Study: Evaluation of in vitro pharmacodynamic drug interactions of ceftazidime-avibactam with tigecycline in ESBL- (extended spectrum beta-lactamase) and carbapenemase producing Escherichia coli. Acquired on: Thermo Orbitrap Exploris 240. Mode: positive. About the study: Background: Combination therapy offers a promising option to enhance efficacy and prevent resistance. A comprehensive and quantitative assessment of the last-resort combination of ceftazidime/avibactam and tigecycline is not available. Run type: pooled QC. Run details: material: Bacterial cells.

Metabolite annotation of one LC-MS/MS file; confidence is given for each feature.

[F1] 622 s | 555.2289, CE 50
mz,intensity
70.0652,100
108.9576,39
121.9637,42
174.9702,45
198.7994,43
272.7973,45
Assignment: Unknown.

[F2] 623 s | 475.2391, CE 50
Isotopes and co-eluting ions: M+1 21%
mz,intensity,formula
55.0542,12,C4H7+
70.0288,18,C3H4NO+
70.0652,10,C4H8N+
72.0807,100,C4H10N+
74.0241,10,C2H4NO2+
84.0443,26,C4H6NO+
86.0599,7,C4H8NO+
86.0963,82,C5H12N+
102.0549,10,C4H8NO2+
130.0495,25,C5H8NO3+
148.0604,20,C5H10NO4+
185.1648,19,C10H21N2O+
217.0822,11,C8H13N2O5+
263.0867,27,C9H15N2O7+
Assignment: C20H35N4O9+; most likely C20H34N4O9 as [M+H]+. No structure assigned. Class: Polypeptides. Confidence 1.00.

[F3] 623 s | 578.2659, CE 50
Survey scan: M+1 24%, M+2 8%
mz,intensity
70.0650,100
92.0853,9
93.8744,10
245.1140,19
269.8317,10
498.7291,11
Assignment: No annotation.
